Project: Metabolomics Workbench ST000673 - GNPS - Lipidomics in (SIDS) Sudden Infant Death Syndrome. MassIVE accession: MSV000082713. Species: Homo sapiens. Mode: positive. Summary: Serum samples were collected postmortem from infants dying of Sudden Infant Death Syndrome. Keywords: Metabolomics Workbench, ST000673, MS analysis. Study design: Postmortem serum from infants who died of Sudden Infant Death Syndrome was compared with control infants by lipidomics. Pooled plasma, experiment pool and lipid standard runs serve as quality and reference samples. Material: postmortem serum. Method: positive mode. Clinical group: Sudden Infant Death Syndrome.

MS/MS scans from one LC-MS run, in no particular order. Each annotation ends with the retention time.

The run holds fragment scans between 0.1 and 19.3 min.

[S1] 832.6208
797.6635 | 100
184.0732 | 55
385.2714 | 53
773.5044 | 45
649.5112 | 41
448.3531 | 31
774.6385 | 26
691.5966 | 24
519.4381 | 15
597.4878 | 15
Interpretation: The ion is best explained as C49H87NO7P+. Elutes at 8.31 min.
Peak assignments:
- 649.5112: C42H67NO4+•
- 519.4381: C33H59O4+
- 448.3531: C24H51NO4P+
- 184.0732: C5H15NO4P+

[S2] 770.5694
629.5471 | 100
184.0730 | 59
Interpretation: Composition C43H81NO8P+; not identified further. Likely class: Glycerophospholipids. Elutes at 7.28 min.
Peak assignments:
- 629.5471: C41H73O4+ loss of C2H8NO4P
- 184.0730: C5H15NO4P+

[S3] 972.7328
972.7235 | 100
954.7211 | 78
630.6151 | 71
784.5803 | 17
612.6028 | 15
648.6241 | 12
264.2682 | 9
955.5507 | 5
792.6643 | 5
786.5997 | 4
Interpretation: Level 3: C54H101NO13 | [M+H]+ | Hex2Cer 18:1;O2/24:1 or isomer. Compound class: dihexosylceramide. Elutes at 7.68 min.
Peak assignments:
- 972.7235: precursor
- 954.7211: C54H100NO12+ loss of H2O
- 630.6151: C42H80NO2+
- 264.2682: C18H34N+

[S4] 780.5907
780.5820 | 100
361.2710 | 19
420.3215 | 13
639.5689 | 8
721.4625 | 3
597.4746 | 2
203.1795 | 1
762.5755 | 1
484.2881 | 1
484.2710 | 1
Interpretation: Tentative: PE O-40:5 (C45H82NO7P, [M+H]+). (ether phosphatidylethanolamine). Elutes at 7.91 min.
Peak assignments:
- 780.5820: precursor
- 639.5689: C43H75O3+ loss of C2H8NO4P
- 420.3215: C22H47NO4P+
- 361.2710: C23H37O3+
- 203.1795: C15H23+

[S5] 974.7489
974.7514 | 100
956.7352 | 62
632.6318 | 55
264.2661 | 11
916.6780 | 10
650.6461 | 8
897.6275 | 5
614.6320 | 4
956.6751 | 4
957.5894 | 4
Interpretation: C54H104NO13+; most likely C54H103NO13 as [M+H]+. No structure assigned. Likely class: Sphingolipids. Elutes at 8.15 min.
Peak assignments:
- 974.7514: precursor
- 956.7352: C54H102NO12+ loss of H2O
- 916.6780: C50H94NO13+ loss of C4H10
- 650.6461: C42H84NO3+
- 632.6318: C42H82NO2+

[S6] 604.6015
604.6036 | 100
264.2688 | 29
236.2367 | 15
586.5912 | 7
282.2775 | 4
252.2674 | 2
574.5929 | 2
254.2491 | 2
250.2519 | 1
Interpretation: Composition C40H78NO2+; not identified further. Likely class: Sphingolipids. Elutes at 8.46 min.
Peak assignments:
- 604.6036: precursor
- 586.5912: C40H76NO+ loss of H2O
- 574.5929: C39H76NO+ loss of CH2O
- 282.2775: C18H36NO+
- 264.2688: C18H34N+
- 254.2491: C16H32NO+
- 252.2674: C17H34N+
- 250.2519: C17H32N+
- 236.2367: C16H30N+

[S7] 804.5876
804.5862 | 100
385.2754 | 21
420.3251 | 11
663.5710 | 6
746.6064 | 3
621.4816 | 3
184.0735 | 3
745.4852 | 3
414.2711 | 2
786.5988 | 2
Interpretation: Composition C47H83NO7P+; not identified further. Likely class: Glycerophospholipids. Elutes at 7.79 min.
Peak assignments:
- 804.5862: precursor
- 663.5710: C45H75O3+ loss of C2H8NO4P
- 621.4816: C34H70O7P+ loss of C13H13N
- 385.2754: C25H37O3+
- 184.0735: C5H15NO4P+

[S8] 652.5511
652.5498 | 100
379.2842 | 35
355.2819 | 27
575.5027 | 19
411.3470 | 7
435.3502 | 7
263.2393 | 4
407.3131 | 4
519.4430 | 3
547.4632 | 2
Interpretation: triacylglycerol; TG 36:2; C39H70O6; [M+NH4]+. Sum composition; the individual chains are not resolved. Elutes at 8.04 min.
Peak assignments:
- 652.5498: precursor
- 575.5027: C37H67O4+ loss of C2H7NO2
- 519.4430: C33H59O4+ loss of C6H15NO2
- 435.3502: C27H47O4+
- 411.3470: C25H47O4+
- 407.3131: C25H43O4+
- 379.2842: C23H39O4+
- 355.2819: C21H39O4+

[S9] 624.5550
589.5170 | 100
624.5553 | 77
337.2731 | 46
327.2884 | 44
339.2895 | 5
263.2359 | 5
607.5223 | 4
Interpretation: [M+NH4]+ of DG 17:0_18:2, C38H70O5 (rule-based lipid annotation). Elutes at 7.84 min.
Peak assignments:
- 624.5553: precursor
- 589.5170: C38H69O4+ loss of H2O + NH3
- 339.2895: C21H39O3+
- 337.2731: C21H37O3+
- 327.2884: C20H39O3+
- 263.2359: C18H31O+

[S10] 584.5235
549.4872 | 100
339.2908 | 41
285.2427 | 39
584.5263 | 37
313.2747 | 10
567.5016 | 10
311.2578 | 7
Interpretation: DG 14:0_18:1, C35H66O5, [M+NH4]+; diacylglycerol by its class-specific fragments. Elutes at 7.43 min.
Peak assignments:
- 584.5263: precursor
- 567.5016: C35H67O5+ loss of NH3
- 549.4872: C35H65O4+ loss of H2O + NH3
- 339.2908: C21H39O3+
- 313.2747: C19H37O3+
- 311.2578: C19H35O3+
- 285.2427: C17H33O3+
